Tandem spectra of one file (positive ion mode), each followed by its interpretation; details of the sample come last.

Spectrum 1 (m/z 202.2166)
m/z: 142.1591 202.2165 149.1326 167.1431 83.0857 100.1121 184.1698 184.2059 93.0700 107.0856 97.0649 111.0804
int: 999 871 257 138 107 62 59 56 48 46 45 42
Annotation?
C12H28NO+; most likely C12H27NO as [M+H]+. No structure assigned. (p = 0.96). Elutes at 3.1 min.
Peak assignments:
- m/z 83.0857 C6H11+
- m/z 100.1121 C6H14N+
- m/z 142.1591 C9H20N+
- m/z 184.2059 C12H26N+
- m/z 202.2165 C12H28NO+ precursor

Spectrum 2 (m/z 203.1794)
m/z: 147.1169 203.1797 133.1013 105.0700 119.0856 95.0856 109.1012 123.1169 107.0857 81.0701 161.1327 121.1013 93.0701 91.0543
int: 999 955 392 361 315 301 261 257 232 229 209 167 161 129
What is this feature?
The ion is C15H23+. (p = 1.00). Elutes at 3.3 min.
Peak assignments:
- m/z 81.0701 C6H9+
- m/z 91.0543 C7H7+
- m/z 93.0701 C7H9+
- m/z 95.0856 C7H11+
- m/z 105.0700 C8H9+
- m/z 107.0857 C8H11+
- m/z 109.1012 C8H13+
- m/z 119.0856 C9H11+
- m/z 121.1013 C9H13+
- m/z 123.1169 C9H15+
- m/z 133.1013 C10H13+
- m/z 147.1169 C11H15+
- m/z 161.1327 C12H17+
- m/z 203.1797 C15H23+ precursor

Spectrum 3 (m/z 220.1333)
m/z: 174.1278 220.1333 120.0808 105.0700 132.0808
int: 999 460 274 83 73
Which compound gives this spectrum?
The ion is C13H18NO2+. Likely class: Carboxylic acids and derivatives. (p = 1.00). Elutes at 3.3 min.
Peak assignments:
- m/z 105.0700 C8H9+
- m/z 120.0808 C8H10N+
- m/z 132.0808 C9H10N+
- m/z 174.1278 C12H16N+
- m/z 220.1333 C13H18NO2+ precursor

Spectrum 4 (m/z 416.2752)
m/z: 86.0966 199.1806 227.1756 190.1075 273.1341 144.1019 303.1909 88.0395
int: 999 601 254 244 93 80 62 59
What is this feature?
C20H38N3O6+; most likely C20H37N3O6 as [M+H]+. No structure assigned. Likely class: Polypeptides. (p = 0.97). Elutes at 3.2 min.
Peak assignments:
- m/z 86.0966 C5H12N+
- m/z 88.0395 C3H6NO2+
- m/z 144.1019 C7H14NO2+
- m/z 190.1075 C8H16NO4+
- m/z 199.1806 C11H23N2O+
- m/z 227.1756 C12H23N2O2+
- m/z 273.1341 C13H21O6+
- m/z 303.1909 C14H27N2O5+

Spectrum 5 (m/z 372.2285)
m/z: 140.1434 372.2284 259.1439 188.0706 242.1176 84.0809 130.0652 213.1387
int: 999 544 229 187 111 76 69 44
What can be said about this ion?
Level 3: related to the [M+H]+ ion of Leu-Trp, CC(C)CC(N)C(=O)NC(Cc1c[nH]c2ccccc12)C(=O)O, with +C4H6 (+54.0470 Da). Ion C21H30N3O3+, neutral C21H29N3O3. Treat the relationship as a lead only. Elutes at 3.2 min.
Peak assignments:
- m/z 130.0652 C9H8N+
- m/z 140.1434 C9H18N+
- m/z 188.0706 C11H10NO2+
- m/z 213.1387 C14H17N2+
- m/z 242.1176 C15H16NO2+
- m/z 259.1439 C15H19N2O2+
- m/z 372.2284 C21H30N3O3+ precursor

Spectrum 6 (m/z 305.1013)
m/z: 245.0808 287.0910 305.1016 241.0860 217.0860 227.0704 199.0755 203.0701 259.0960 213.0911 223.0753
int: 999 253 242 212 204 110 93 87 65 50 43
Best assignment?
Tentative composition C16H17O6+. This ion alone may not settle the call. (p = 0.83). Elutes at 3.0 min.
Peak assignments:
- m/z 199.0755 C13H11O2+
- m/z 203.0701 C12H11O3+
- m/z 213.0911 C14H13O2+
- m/z 217.0860 C13H13O3+
- m/z 223.0753 C15H11O2+
- m/z 227.0704 C14H11O3+
- m/z 241.0860 C15H13O3+
- m/z 245.0808 C14H13O4+
- m/z 259.0960 C15H15O4+
- m/z 287.0910 C16H15O5+
- m/z 305.1016 C16H17O6+ precursor

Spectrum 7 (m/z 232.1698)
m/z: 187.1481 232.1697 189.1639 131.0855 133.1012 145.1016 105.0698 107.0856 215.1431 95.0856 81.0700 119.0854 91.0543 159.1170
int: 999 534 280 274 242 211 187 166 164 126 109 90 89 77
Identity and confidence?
The ion is C15H22NO+. (p = 1.00). Elutes at 3.0 min.
Peak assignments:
- m/z 81.0700 C6H9+
- m/z 91.0543 C7H7+
- m/z 95.0856 C7H11+
- m/z 105.0698 C8H9+
- m/z 107.0856 C8H11+
- m/z 119.0854 C9H11+
- m/z 131.0855 C10H11+
- m/z 133.1012 C10H13+
- m/z 145.1016 C11H13+
- m/z 159.1170 C12H15+
- m/z 187.1481 C14H19+
- m/z 189.1639 C14H21+
- m/z 215.1431 C15H19O+
- m/z 232.1697 C15H22NO+ precursor

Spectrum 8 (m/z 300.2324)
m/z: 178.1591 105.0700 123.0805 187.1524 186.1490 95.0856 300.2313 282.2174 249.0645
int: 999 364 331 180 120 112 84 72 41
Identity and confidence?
The ion is C20H30NO+. (p = 0.90). Elutes at 3.1 min.
Ranked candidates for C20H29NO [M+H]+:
- 2-[2-(ethylamino)-2-adamantyl]-1-phenylethanol, CCNC1(CC(O)c2ccccc2)C2CC3CC(C2)CC1C3 0.13
- C#CC=CC1C(O)CCCC12CCCC(CCCC=C=C)N2 (in silico) 0.03
- C#CC=CC1C(O)CCCC12CCCC(CCCCC#C)N2 (in silico) 0.03
- other 0.81
Peak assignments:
- m/z 95.0856 C7H11+
- m/z 105.0700 C8H9+
- m/z 123.0805 C8H11O+
- m/z 178.1591 C12H20N+
- m/z 300.2313 C20H30NO+ precursor

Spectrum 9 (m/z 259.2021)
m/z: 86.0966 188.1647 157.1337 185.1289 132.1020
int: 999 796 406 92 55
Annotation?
C13H27N2O3+; most likely C13H26N2O3 as [M+H]+. No structure assigned. Likely class: Carboxylic acids and derivatives. (p = 0.99). Elutes at 3.2 min.
Peak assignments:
- m/z 86.0966 C5H12N+
- m/z 132.1020 C6H14NO2+
- m/z 157.1337 C8H17N2O+
- m/z 185.1289 C9H17N2O2+
- m/z 188.1647 C10H22NO2+

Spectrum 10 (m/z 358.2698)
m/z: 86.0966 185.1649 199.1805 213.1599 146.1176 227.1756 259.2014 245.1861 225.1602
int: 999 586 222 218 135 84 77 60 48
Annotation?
C18H36N3O4+; most likely C18H35N3O4 as [M+H]+. No structure assigned. Likely class: Polypeptides. (p = 0.95). Elutes at 3.2 min.
Peak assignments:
- m/z 86.0966 C5H12N+
- m/z 146.1176 C7H16NO2+
- m/z 185.1649 C10H21N2O+
- m/z 199.1805 C11H23N2O+
- m/z 213.1599 C11H21N2O2+
- m/z 225.1602 C12H21N2O2+
- m/z 227.1756 C12H23N2O2+
- m/z 245.1861 C12H25N2O3+
- m/z 259.2014 C13H27N2O3+

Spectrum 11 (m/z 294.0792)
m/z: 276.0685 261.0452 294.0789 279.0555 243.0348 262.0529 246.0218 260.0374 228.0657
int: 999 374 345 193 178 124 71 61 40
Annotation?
C14H16NO4S+; most likely C14H15NO4S as [M+H]+. No structure assigned. (p = 0.83). Elutes at 3.0 min.
Peak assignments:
- m/z 228.0657 C13H10NO3+
- m/z 243.0348 C13H9NO2S+•
- m/z 246.0218 C12H8NO3S+
- m/z 260.0374 C13H10NO3S+
- m/z 261.0452 C13H11NO3S+•
- m/z 262.0529 C13H12NO3S+
- m/z 276.0685 C14H14NO3S+
- m/z 279.0555 C13H13NO4S+•
- m/z 294.0789 C14H16NO4S+ precursor

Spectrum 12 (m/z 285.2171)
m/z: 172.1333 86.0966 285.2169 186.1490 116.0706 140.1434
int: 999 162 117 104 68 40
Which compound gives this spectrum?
The ion is C15H29N2O3+. Likely class: Carboxylic acids and derivatives. (p = 1.00). Elutes at 3.1 min.
Peak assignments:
- m/z 86.0966 C5H12N+
- m/z 116.0706 C5H10NO2+
- m/z 140.1434 C9H18N+
- m/z 172.1333 C9H18NO2+
- m/z 186.1490 C10H20NO2+
- m/z 285.2169 C15H29N2O3+ precursor

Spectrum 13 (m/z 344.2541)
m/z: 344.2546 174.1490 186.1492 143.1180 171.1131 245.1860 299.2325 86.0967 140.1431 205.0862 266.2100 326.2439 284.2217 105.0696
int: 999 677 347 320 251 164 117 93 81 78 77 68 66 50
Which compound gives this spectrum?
Tentative composition C17H34N3O4+. (p = 0.80). Elutes at 3.2 min.
Peak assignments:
- m/z 86.0967 C5H12N+
- m/z 105.0696 C8H9+
- m/z 140.1431 C9H18N+
- m/z 143.1180 C7H15N2O+
- m/z 171.1131 C8H15N2O2+
- m/z 174.1490 C9H20NO2+
- m/z 186.1492 C10H20NO2+
- m/z 245.1860 C12H25N2O3+
- m/z 284.2217 C16H30NO3+
- m/z 299.2325 C16H31N2O3+
- m/z 326.2439 C17H32N3O3+
- m/z 344.2546 C17H34N3O4+ precursor

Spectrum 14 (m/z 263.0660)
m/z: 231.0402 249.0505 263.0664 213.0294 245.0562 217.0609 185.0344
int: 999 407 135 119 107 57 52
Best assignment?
C12H11N2O5+; most likely C12H10N2O5 as [M+H]+. No structure assigned. (p = 0.97). Elutes at 3.1 min.
Peak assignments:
- m/z 217.0609 C11H9N2O3+
- m/z 231.0402 C11H7N2O4+
- m/z 245.0562 C12H9N2O4+
- m/z 249.0505 C11H9N2O5+
- m/z 263.0664 C12H11N2O5+ precursor

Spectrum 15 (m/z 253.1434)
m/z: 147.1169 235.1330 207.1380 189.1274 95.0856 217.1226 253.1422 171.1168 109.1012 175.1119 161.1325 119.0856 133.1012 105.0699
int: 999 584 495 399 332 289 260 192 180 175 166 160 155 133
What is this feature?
The ion is C14H21O4+. (p = 1.00). Elutes at 3.1 min.
Peak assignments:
- m/z 95.0856 C7H11+
- m/z 105.0699 C8H9+
- m/z 109.1012 C8H13+
- m/z 119.0856 C9H11+
- m/z 133.1012 C10H13+
- m/z 147.1169 C11H15+
- m/z 161.1325 C12H17+
- m/z 171.1168 C13H15+
- m/z 175.1119 C12H15O+
- m/z 189.1274 C13H17O+
- m/z 207.1380 C13H19O2+
- m/z 217.1226 C14H17O2+
- m/z 235.1330 C14H19O3+
- m/z 253.1422 C14H21O4+ precursor

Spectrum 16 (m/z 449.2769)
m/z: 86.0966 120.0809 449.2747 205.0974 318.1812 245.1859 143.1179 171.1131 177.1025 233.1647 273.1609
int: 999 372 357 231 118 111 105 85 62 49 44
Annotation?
C23H37N4O5+; most likely C23H36N4O5 as [M+H]+. No structure assigned. Likely class: Polypeptides. (p = 0.99). Elutes at 3.0 min.
Peak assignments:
- m/z 86.0966 C5H12N+
- m/z 120.0809 C8H10N+
- m/z 143.1179 C7H15N2O+
- m/z 171.1131 C8H15N2O2+
- m/z 177.1025 C10H13N2O+
- m/z 205.0974 C11H13N2O2+
- m/z 233.1647 C14H21N2O+
- m/z 245.1859 C12H25N2O3+
- m/z 273.1609 C16H21N2O2+
- m/z 318.1812 C17H24N3O3+
- m/z 449.2747 C23H37N4O5+ precursor

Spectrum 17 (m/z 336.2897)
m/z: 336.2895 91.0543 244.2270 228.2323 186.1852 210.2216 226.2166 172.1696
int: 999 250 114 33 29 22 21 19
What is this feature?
C21H38NO2+; most likely C21H38NO2 as [M]+. No structure assigned. Likely class: Benzene and substituted derivatives. (p = 0.92). Elutes at 3.1 min.
Ranked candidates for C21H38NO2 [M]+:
- C[N+](C)(CCCCCCCCCCC(O)CO)Cc1ccccc1 (in silico) 0.18
- other 0.82
Peak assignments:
- m/z 91.0543 C7H7+
- m/z 172.1696 C10H22NO+
- m/z 186.1852 C11H24NO+
- m/z 210.2216 C14H28N+
- m/z 226.2166 C14H28NO+
- m/z 228.2323 C14H30NO+
- m/z 244.2270 C14H30NO2+
- m/z 336.2895 C21H38NO2+ precursor

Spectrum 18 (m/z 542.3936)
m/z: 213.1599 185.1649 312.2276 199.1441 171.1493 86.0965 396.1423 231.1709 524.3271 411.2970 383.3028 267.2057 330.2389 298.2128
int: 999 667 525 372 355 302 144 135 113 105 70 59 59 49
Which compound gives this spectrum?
C27H52N5O6+; most likely C27H51N5O6 as [M+H]+. No structure assigned. (p = 0.97). Elutes at 3.0 min.
Peak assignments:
- m/z 86.0965 C5H12N+
- m/z 171.1493 C9H19N2O+
- m/z 185.1649 C10H21N2O+
- m/z 199.1441 C10H19N2O2+
- m/z 213.1599 C11H21N2O2+
- m/z 231.1709 C11H23N2O3+
- m/z 298.2128 C15H28N3O3+
- m/z 312.2276 C16H30N3O3+
- m/z 330.2389 C16H32N3O4+
- m/z 383.3028 C20H39N4O3+
- m/z 411.2970 C21H39N4O4+

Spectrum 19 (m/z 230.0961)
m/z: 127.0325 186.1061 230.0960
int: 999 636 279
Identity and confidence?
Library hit: Ergothioneine; C9H15N3O2S; [M+H]+; C[N+](C)(C)C(Cc1c[nH]c(=S)[nH]1)C(=O)[O-]. Class: Carboxylic acids and derivatives. Elutes at 3.3 min.
Peak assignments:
- m/z 127.0325 C5H7N2S+
- m/z 186.1061 C8H16N3S+
- m/z 230.0960 C9H16N3O2S+ precursor

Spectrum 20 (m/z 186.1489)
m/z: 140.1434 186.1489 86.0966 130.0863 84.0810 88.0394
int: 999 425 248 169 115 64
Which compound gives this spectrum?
The ion is C10H20NO2+. Likely class: Carboxylic acids and derivatives. (p = 1.00). Elutes at 3.1 min.
Peak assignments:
- m/z 84.0810 C5H10N+
- m/z 86.0966 C5H12N+
- m/z 88.0394 C3H6NO2+
- m/z 130.0863 C6H12NO2+
- m/z 140.1434 C9H18N+
- m/z 186.1489 C10H20NO2+ precursor

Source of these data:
Sample origin: Amycolatopsis
MS platform: Q-Exactive
Preparation in this study: Cell culture extracts analysed by LC-MS/MS on a Q-Exactive instrument.
Study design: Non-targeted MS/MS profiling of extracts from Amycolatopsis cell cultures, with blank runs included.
Material: cell culture extract
Method: Q-Exactive LC-MS/MS
Data set: Amycolatopsis Extracts
